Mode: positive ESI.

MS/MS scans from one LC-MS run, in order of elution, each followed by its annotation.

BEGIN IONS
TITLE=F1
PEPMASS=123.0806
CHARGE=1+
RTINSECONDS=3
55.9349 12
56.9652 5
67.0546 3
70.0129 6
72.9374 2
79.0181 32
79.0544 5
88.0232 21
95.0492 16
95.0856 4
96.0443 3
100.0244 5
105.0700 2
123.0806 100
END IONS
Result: C8H11O+; most likely C8H10O as [M+H]+. No structure assigned.
Peak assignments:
123.0806 = precursor
105.0700 = C8H9+ (H2O lost)
95.0856 = C7H11+ (CO lost)
95.0492 = C6H7O+ (C2H4 lost)
79.0544 = C6H7+ (C2H4O lost)
79.0181 = C5H3O+ (C3H8 lost)
67.0546 = C5H7+ (C3H4O lost)

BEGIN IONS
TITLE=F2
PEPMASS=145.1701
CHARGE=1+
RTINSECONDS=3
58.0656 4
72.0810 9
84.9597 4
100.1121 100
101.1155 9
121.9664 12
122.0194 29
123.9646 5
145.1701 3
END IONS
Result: C8H21N2+; most likely C8H20N2 as [M+H]+. No structure assigned. Likely class: Organonitrogen compounds.
Peak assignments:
145.1701 = precursor
100.1121 = C6H14N+ (C2H7N lost)
72.0810 = C4H10N+ (C4H11N lost)

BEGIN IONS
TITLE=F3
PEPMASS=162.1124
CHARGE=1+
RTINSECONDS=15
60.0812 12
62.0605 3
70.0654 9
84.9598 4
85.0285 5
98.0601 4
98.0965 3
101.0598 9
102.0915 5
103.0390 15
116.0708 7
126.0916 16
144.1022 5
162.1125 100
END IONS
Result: Composition C7H16NO3+; not identified further.
Peak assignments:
162.1125 = precursor
144.1022 = C7H14NO2+ (H2O lost)
126.0916 = C7H12NO+ (2 H2O lost)
116.0708 = C5H10NO2+ (C2H6O lost)
103.0390 = C4H7O3+ (C3H9N lost)
102.0915 = C5H12NO+ (C2H4O2 lost)
101.0598 = C5H9O2+ (C2H7NO lost)
98.0965 = C6H12N+ (CH2O2 + H2O lost)
98.0601 = C5H8NO+ (C2H8O2 lost)
85.0285 = C4H5O2+ (C3H11NO lost)
70.0654 = C4H8N+ (C3H8O3 lost)
62.0605 = C2H8NO+
60.0812 = C3H10N+

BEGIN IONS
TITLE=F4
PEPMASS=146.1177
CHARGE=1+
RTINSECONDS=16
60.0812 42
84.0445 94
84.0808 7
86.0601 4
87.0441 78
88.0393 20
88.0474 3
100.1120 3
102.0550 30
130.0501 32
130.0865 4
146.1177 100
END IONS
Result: Composition C7H16NO2+; not identified further.
Peak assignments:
146.1177 = precursor
102.0550 = C4H8NO2+ (C3H8 lost)
88.0393 = C3H6NO2+ (C4H10 lost)
87.0441 = C4H7O2+ (C3H9N lost)
86.0601 = C4H8NO+ (C3H8O lost)
84.0808 = C5H10N+ (C2H6O2 lost)
84.0445 = C4H6NO+ (C3H10O lost)
60.0812 = C3H10N+ (C4H6O2 lost)

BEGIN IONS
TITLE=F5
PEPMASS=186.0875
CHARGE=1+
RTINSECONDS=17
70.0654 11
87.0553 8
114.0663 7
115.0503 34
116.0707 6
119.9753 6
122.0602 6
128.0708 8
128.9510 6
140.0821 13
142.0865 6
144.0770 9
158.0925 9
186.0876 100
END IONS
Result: Ion formula probably C7H12N3O3+.
Peak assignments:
186.0876 = precursor
158.0925 = C6H12N3O2+ (CO lost)
144.0770 = C5H10N3O2+ (C2H2O lost)
140.0821 = C6H10N3O+ (CH2O2 lost)
128.0708 = C6H10NO2+ (CH2N2O lost)
116.0707 = C5H10NO2+ (C2H2N2O lost)
115.0503 = C4H7N2O2+ (C3H5NO lost)
114.0663 = C4H8N3O+ (C3H4O2 lost)
87.0553 = C3H7N2O+ (C4H5NO2 lost)
70.0654 = C4H8N+

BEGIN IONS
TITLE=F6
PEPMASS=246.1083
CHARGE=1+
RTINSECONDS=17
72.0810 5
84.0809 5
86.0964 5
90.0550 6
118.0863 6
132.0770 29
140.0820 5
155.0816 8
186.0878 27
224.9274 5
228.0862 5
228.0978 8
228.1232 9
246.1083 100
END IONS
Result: Composition C9H16N3O5+; not identified further.
Peak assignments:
246.1083 = precursor
228.0978 = C9H14N3O4+ (H2O lost)
186.0878 = C7H12N3O3+ (C2H4O2 lost)
155.0816 = C7H11N2O2+ (C2H5NO3 lost)
140.0820 = C6H10N3O+
132.0770 = C4H10N3O2+
118.0863 = C5H12NO2+
90.0550 = C3H8NO2+
86.0964 = C5H12N+
84.0809 = C5H10N+
72.0810 = C4H10N+

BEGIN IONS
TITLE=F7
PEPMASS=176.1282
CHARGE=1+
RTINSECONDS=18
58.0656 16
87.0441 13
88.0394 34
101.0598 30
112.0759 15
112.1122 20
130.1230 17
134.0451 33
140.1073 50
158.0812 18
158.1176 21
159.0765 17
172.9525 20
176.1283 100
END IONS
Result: C8H18NO3+; most likely C8H17NO3 as [M+H]+. No structure assigned.
Ranked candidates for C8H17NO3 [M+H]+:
0.33 5-(2-hydroxypropylamino)pentanoic acid, CC(O)CNCCCCC(=O)O
0.06 5-(1-hydroxypropan-2-ylamino)pentanoic acid, CC(CO)NCCCCC(=O)O
0.61 not listed
Peak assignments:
176.1283 = precursor
158.1176 = C8H16NO2+ (H2O lost)
140.1073 = C8H14NO+ (2 H2O lost)
130.1230 = C7H16NO+ (CH2O2 lost)
112.1122 = C7H14N+ (CH2O2 + H2O lost)
112.0759 = C6H10NO+ (C2H8O2 lost)
101.0598 = C5H9O2+ (C3H9NO lost)
88.0394 = C3H6NO2+ (C5H12O lost)
87.0441 = C4H7O2+ (C4H11NO lost)
58.0656 = C3H8N+

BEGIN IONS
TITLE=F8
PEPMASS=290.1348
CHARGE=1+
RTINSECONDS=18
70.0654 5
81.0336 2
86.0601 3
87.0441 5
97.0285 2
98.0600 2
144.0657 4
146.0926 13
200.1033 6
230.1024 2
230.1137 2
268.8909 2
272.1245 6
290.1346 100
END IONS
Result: Composition C11H20N3O6+; not identified further.
Peak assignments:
290.1346 = precursor
272.1245 = C11H18N3O5+ (H2O lost)
230.1137 = C9H16N3O4+ (C2H4O2 lost)
230.1024 = C10H16NO5+ (CH4N2O lost)
200.1033 = C8H14N3O3+ (C3H6O3 lost)
146.0926 = C5H12N3O2+
144.0657 = C6H10NO3+
98.0600 = C5H8NO+
97.0285 = C5H5O2+
87.0441 = C4H7O2+
86.0601 = C4H8NO+
81.0336 = C5H5O+
70.0654 = C4H8N+

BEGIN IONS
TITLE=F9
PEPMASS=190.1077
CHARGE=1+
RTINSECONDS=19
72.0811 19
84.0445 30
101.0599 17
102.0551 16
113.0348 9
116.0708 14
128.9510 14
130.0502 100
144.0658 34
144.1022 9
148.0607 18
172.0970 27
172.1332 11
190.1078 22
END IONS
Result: Composition C8H16NO4+; not identified further. Likely class: Carboxylic acids and derivatives.
Peak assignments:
190.1078 = precursor
172.0970 = C8H14NO3+ (H2O lost)
148.0607 = C5H10NO4+ (C3H6 lost)
144.1022 = C7H14NO2+ (CH2O2 lost)
144.0658 = C6H10NO3+ (C2H6O lost)
130.0502 = C5H8NO3+ (C3H8O lost)
116.0708 = C5H10NO2+ (C3H6O2 lost)
102.0551 = C4H8NO2+ (C4H8O2 lost)
101.0599 = C5H9O2+ (C3H7NO2 lost)
84.0445 = C4H6NO+
72.0811 = C4H10N+

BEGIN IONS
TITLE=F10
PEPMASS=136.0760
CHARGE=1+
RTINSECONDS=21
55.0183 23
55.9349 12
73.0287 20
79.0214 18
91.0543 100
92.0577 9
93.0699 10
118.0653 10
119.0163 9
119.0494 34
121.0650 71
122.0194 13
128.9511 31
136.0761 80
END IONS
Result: Composition C8H10NO+; not identified further. Possibly formed in the source.
Peak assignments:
136.0761 = precursor
119.0494 = C8H7O+ (NH3 lost)
118.0653 = C8H8N+ (H2O lost)
93.0699 = C7H9+ (HNCO lost)
91.0543 = C7H7+ (CH3NO lost)
55.0183 = C3H3O+ (C5H7N lost)

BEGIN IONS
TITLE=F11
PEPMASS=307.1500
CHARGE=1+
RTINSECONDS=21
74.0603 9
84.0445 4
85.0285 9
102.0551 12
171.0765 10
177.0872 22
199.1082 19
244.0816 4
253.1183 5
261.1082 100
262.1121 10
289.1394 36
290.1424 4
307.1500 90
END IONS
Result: Ion formula probably C12H23N2O7+.
Peak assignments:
307.1500 = precursor
289.1394 = C12H21N2O6+ (H2O lost)
261.1082 = C10H17N2O6+ (C2H6O lost)
253.1183 = C12H17N2O4+ (3 H2O lost)
199.1082 = C9H15N2O3+
177.0872 = C6H13N2O4+
171.0765 = C7H11N2O3+
102.0551 = C4H8NO2+
85.0285 = C4H5O2+
84.0445 = C4H6NO+
74.0603 = C3H8NO+

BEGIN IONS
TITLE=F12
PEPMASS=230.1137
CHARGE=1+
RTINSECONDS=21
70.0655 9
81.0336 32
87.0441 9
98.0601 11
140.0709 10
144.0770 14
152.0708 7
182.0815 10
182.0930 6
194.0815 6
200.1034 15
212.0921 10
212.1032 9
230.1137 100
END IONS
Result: Composition C9H16N3O4+; not identified further.
Peak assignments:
230.1137 = precursor
212.1032 = C9H14N3O3+ (H2O lost)
200.1034 = C8H14N3O3+ (CH2O lost)
182.0930 = C8H12N3O2+ (CH4O2 lost)
152.0708 = C8H10NO2+ (CH6N2O2 lost)
144.0770 = C5H10N3O2+ (C4H6O2 lost)
140.0709 = C7H10NO2+ (C2H6N2O2 lost)
98.0601 = C5H8NO+
87.0441 = C4H7O2+
81.0336 = C5H5O+
70.0655 = C4H8N+

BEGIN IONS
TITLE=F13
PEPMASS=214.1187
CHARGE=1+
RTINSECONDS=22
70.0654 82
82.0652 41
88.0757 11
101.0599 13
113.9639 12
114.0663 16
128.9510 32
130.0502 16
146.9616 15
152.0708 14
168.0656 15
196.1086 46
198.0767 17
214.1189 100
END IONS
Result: Composition C9H16N3O3+; not identified further.
Peak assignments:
214.1189 = precursor
196.1086 = C9H14N3O2+ (H2O lost)
168.0656 = C8H10NO3+ (CH6N2 lost)
152.0708 = C8H10NO2+ (CH6N2O lost)
130.0502 = C5H8NO3+ (C4H8N2 lost)
114.0663 = C4H8N3O+
101.0599 = C5H9O2+
88.0757 = C4H10NO+
82.0652 = C5H8N+
70.0654 = C4H8N+

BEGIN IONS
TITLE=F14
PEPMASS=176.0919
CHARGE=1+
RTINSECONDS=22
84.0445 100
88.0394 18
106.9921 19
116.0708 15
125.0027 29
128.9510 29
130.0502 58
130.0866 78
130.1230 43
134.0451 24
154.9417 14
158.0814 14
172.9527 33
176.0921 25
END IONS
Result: C7H14NO4+; most likely C7H13NO4 as [M+H]+. No structure assigned. Likely class: Carboxylic acids and derivatives.
Ranked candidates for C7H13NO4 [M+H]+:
0.48 Poly(gamma-ethyl L-glutamate), CCOC(=O)CCC(N)C(=O)O
0.52 not listed
Peak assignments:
176.0921 = precursor
158.0814 = C7H12NO3+ (H2O lost)
134.0451 = C4H8NO4+ (C3H6 lost)
130.0866 = C6H12NO2+ (CH2O2 lost)
130.0502 = C5H8NO3+ (C2H6O lost)
116.0708 = C5H10NO2+ (C2H4O2 lost)
88.0394 = C3H6NO2+ (C4H8O2 lost)
84.0445 = C4H6NO+ (C3H8O3 lost)

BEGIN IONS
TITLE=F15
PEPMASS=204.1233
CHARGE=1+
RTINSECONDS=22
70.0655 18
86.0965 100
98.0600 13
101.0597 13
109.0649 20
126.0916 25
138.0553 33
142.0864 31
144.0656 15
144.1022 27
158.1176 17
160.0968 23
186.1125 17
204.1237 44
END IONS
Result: Composition C9H18NO4+; not identified further. Likely class: Carboxylic acids and derivatives.
Peak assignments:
204.1237 = precursor
186.1125 = C9H16NO3+ (H2O lost)
160.0968 = C7H14NO3+ (C2H4O lost)
158.1176 = C8H16NO2+ (CH2O2 lost)
144.1022 = C7H14NO2+ (C2H4O2 lost)
144.0656 = C6H10NO3+ (C3H8O lost)
142.0864 = C7H12NO2+ (C2H6O2 lost)
138.0553 = C7H8NO2+ (C2H10O2 lost)
126.0916 = C7H12NO+ (C2H6O3 lost)
109.0649 = C7H9O+ (C2H9NO3 lost)
101.0597 = C5H9O2+
98.0600 = C5H8NO+
86.0965 = C5H12N+
70.0655 = C4H8N+

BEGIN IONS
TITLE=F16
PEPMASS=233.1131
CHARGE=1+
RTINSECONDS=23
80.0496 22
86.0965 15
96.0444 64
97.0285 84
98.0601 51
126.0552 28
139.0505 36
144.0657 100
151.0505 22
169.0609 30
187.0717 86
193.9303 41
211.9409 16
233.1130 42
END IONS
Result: C9H17N2O5+; most likely C9H16N2O5 as [M+H]+. No structure assigned.
Peak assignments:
233.1130 = precursor
187.0717 = C7H11N2O4+ (C2H6O lost)
169.0609 = C7H9N2O3+ (C2H8O2 lost)
151.0505 = C7H7N2O2+ (C2H10O3 lost)
144.0657 = C6H10NO3+ (C3H7NO2 lost)
139.0505 = C6H7N2O2+ (C3H10O3 lost)
126.0552 = C6H8NO2+
98.0601 = C5H8NO+
97.0285 = C5H5O2+
96.0444 = C5H6NO+
86.0965 = C5H12N+
80.0496 = C5H6N+

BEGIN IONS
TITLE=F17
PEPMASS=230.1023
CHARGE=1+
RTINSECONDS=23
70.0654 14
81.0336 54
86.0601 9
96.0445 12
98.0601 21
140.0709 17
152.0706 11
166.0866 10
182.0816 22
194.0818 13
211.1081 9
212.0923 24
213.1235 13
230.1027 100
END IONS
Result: Composition C10H16NO5+; not identified further.
Peak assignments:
230.1027 = precursor
212.0923 = C10H14NO4+ (H2O lost)
194.0818 = C10H12NO3+ (2 H2O lost)
182.0816 = C9H12NO3+ (CH4O2 lost)
166.0866 = C9H12NO2+ (CH2O2 + H2O lost)
152.0706 = C8H10NO2+ (C2H6O3 lost)
140.0709 = C7H10NO2+ (C3H6O3 lost)
98.0601 = C5H8NO+
96.0445 = C5H6NO+
86.0601 = C4H8NO+
81.0336 = C5H5O+
70.0654 = C4H8N+

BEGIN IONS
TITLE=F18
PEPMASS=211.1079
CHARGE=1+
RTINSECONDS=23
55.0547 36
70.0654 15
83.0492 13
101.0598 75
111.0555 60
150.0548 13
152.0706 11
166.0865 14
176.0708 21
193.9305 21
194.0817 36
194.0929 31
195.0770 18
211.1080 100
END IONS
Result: Ion formula probably C10H15N2O3+.
Peak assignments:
211.1080 = precursor
195.0770 = C9H11N2O3+ (CH4 lost)
194.0817 = C10H12NO3+ (NH3 lost)
176.0708 = C10H10NO2+ (H2O + NH3 lost)
166.0865 = C9H12NO2+ (CH3NO lost)
152.0706 = C8H10NO2+ (C2H5NO lost)
150.0548 = C8H8NO2+ (C2H7NO lost)
111.0555 = C5H7N2O+
101.0598 = C5H9O2+
83.0492 = C5H7O+
70.0654 = C4H8N+
55.0547 = C4H7+

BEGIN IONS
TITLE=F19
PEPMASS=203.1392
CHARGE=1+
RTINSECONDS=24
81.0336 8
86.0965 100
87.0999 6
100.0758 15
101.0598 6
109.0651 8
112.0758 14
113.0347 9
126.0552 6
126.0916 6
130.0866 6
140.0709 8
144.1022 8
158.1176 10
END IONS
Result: Composition C9H19N2O3+; not identified further.
Peak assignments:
158.1176 = C8H16NO2+ (CH3NO lost)
144.1022 = C7H14NO2+ (C2H5NO lost)
140.0709 = C7H10NO2+ (C2H9NO lost)
130.0866 = C6H12NO2+ (C3H7NO lost)
126.0916 = C7H12NO+ (C2H7NO2 lost)
126.0552 = C6H8NO2+ (C3H11NO lost)
112.0758 = C6H10NO+ (C3H9NO2 lost)
109.0651 = C7H9O+ (C2H10N2O2 lost)
101.0598 = C5H9O2+
100.0758 = C5H10NO+
86.0965 = C5H12N+
81.0336 = C5H5O+

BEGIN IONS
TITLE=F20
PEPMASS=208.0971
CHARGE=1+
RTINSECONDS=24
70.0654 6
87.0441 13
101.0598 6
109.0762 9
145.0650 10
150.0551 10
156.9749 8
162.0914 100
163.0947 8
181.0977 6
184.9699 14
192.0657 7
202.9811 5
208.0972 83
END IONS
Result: C11H14NO3+; most likely C11H13NO3 as [M+H]+. No structure assigned. Likely class: Tetrahydroisoquinolines.
Peak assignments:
208.0972 = precursor
192.0657 = C10H10NO3+ (CH4 lost)
162.0914 = C10H12NO+ (CH2O2 lost)
150.0551 = C8H8NO2+ (C3H6O lost)
145.0650 = C10H9O+ (CH5NO2 lost)
101.0598 = C5H9O2+
87.0441 = C4H7O2+
70.0654 = C4H8N+

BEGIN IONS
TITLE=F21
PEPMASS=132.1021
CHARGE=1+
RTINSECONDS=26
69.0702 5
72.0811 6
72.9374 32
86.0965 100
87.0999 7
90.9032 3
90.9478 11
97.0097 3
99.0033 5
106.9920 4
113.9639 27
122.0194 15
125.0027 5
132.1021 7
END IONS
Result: C6H14NO2+; most likely C6H13NO2 as [M+H]+. No structure assigned.
Ranked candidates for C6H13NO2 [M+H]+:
0.29 Leucine, CC(C)CC(N)C(=O)O
0.12 Isoleucine, CCC(C)C(N)C(=O)O
0.05 Norleucine, CCCCC(N)C(=O)O
0.54 not listed
Peak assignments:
132.1021 = precursor
86.0965 = C5H12N+ (CH2O2 lost)
72.0811 = C4H10N+ (C2H4O2 lost)
69.0702 = C5H9+ (CH5NO2 lost)

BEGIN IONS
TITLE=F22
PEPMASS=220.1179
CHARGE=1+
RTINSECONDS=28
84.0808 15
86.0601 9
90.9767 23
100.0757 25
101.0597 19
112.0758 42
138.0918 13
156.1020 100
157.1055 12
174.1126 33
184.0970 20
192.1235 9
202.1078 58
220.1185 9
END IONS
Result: C9H18NO5+; most likely C9H17NO5 as [M+H]+. No structure assigned.
Peak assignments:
220.1185 = precursor
202.1078 = C9H16NO4+ (H2O lost)
192.1235 = C8H18NO4+ (CO lost)
184.0970 = C9H14NO3+ (2 H2O lost)
174.1126 = C8H16NO3+ (CH2O2 lost)
156.1020 = C8H14NO2+ (CH2O2 + H2O lost)
138.0918 = C8H12NO+ (CH6O4 lost)
112.0758 = C6H10NO+
101.0597 = C5H9O2+
100.0757 = C5H10NO+
86.0601 = C4H8NO+
84.0808 = C5H10N+

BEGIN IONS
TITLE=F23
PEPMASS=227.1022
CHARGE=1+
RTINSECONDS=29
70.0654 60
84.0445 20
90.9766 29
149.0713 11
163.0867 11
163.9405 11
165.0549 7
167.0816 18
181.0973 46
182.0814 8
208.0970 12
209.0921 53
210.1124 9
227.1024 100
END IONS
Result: C10H15N2O4+; most likely C10H14N2O4 as [M+H]+. No structure assigned. Likely class: Carboxylic acids and derivatives.
Ranked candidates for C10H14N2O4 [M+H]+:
0.18 Cyclo(Pro-Glu), O=C(O)CCC1NC(=O)C2CCCN2C1=O
0.82 not listed
Peak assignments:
227.1024 = precursor
209.0921 = C10H13N2O3+ (H2O lost)
182.0814 = C9H12NO3+ (CH3NO lost)
181.0973 = C9H13N2O2+ (CH2O2 lost)
167.0816 = C8H11N2O2+ (C2H4O2 lost)
165.0549 = C9H9O3+ (CH6N2O lost)
163.0867 = C9H11N2O+ (CH2O2 + H2O lost)
149.0713 = C8H9N2O+ (C2H6O3 lost)
84.0445 = C4H6NO+
70.0654 = C4H8N+

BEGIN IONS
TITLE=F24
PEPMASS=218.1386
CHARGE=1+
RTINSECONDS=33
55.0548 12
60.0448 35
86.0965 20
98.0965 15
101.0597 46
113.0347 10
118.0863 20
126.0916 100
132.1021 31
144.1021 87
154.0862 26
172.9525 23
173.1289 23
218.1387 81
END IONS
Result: Composition C10H20NO4+; not identified further. Likely class: Carboxylic acids and derivatives.
Peak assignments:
218.1387 = precursor
154.0862 = C8H12NO2+ (C2H8O2 lost)
144.1021 = C7H14NO2+ (C3H6O2 lost)
132.1021 = C6H14NO2+ (C4H6O2 lost)
126.0916 = C7H12NO+ (C3H8O3 lost)
118.0863 = C5H12NO2+
101.0597 = C5H9O2+
98.0965 = C6H12N+
86.0965 = C5H12N+
60.0448 = C2H6NO+
55.0548 = C4H7+

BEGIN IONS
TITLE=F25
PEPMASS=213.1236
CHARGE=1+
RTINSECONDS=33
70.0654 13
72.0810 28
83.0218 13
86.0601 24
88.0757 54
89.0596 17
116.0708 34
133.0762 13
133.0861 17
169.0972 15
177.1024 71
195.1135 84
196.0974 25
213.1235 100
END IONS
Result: C10H17N2O3+; most likely C10H16N2O3 as [M+H]+. No structure assigned.
Peak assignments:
213.1235 = precursor
196.0974 = C10H14NO3+ (NH3 lost)
195.1135 = C10H15N2O2+ (H2O lost)
177.1024 = C10H13N2O+ (2 H2O lost)
169.0972 = C8H13N2O2+ (C2H4O lost)
133.0861 = C6H13O3+ (C4H4N2 lost)
133.0762 = C8H9N2+ (C2H8O3 lost)
116.0708 = C5H10NO2+ (C5H7NO lost)
89.0596 = C4H9O2+
88.0757 = C4H10NO+
86.0601 = C4H8NO+
72.0810 = C4H10N+
70.0654 = C4H8N+

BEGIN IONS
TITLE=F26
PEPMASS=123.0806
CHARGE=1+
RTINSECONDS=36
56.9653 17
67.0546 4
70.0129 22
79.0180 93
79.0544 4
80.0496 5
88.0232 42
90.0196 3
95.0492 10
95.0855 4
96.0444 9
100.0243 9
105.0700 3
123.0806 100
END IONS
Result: C8H11O+; most likely C8H10O as [M+H]+. No structure assigned.
Peak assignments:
123.0806 = precursor
95.0855 = C7H11+ (CO lost)
95.0492 = C6H7O+ (C2H4 lost)
79.0544 = C6H7+ (C2H4O lost)
79.0180 = C5H3O+ (C3H8 lost)
67.0546 = C5H7+ (C3H4O lost)

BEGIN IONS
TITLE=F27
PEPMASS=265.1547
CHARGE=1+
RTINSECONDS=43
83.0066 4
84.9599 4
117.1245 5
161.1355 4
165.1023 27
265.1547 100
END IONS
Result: Composition C14H21N2O3+; not identified further.
Peak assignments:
265.1547 = precursor
165.1023 = C9H13N2O+

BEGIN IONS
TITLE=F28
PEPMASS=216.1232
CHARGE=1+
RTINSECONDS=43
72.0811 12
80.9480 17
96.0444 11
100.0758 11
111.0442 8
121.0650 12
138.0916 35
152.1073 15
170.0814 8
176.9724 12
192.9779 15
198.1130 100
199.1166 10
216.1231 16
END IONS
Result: C10H18NO4+; most likely C10H17NO4 as [M+H]+. No structure assigned.
Ranked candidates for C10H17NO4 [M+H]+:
0.18 2-(cyclopentylamino)pentanedioic acid, O=C(O)CCC(NC1CCCC1)C(=O)O
0.82 not listed
Peak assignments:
216.1231 = precursor
198.1130 = C10H16NO3+ (H2O lost)
170.0814 = C8H12NO3+ (C2H6O lost)
152.1073 = C9H14NO+ (CH2O2 + H2O lost)
138.0916 = C8H12NO+ (C2H6O3 lost)
121.0650 = C8H9O+ (C2H9NO3 lost)
111.0442 = C6H7O2+
100.0758 = C5H10NO+
96.0444 = C5H6NO+
72.0811 = C4H10N+

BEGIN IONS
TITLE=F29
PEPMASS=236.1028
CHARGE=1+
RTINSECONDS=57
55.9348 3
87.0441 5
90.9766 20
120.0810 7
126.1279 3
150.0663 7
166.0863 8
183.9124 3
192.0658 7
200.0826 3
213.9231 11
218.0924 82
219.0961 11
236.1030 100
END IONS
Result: C11H14N3O3+; most likely C11H13N3O3 as [M+H]+. No structure assigned. Likely class: Carboxylic acids and derivatives.
Ranked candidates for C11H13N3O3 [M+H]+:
0.49 4-[(2-oxo-1,3-dihydrobenzimidazol-5-yl)amino]butanoic acid, O=C(O)CCCNc1ccc2[nH]c(=O)[nH]c2c1
0.51 not listed
Peak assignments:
236.1030 = precursor
218.0924 = C11H12N3O2+ (H2O lost)
192.0658 = C10H10NO3+ (CH4N2 lost)
166.0863 = C9H12NO2+ (C2H2N2O lost)
150.0663 = C7H8N3O+ (C4H6O2 lost)
120.0810 = C8H10N+
87.0441 = C4H7O2+

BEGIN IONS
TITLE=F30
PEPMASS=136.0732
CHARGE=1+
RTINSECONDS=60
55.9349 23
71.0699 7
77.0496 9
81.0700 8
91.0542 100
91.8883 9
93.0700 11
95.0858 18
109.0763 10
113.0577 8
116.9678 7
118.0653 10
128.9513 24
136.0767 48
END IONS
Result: Composition C8H10NO+; not identified further.
Peak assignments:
136.0767 = precursor
118.0653 = C8H8N+ (H2O lost)
93.0700 = C7H9+ (HNCO lost)
91.0542 = C7H7+ (CH3NO lost)
81.0700 = C6H9+ (C2HNO lost)
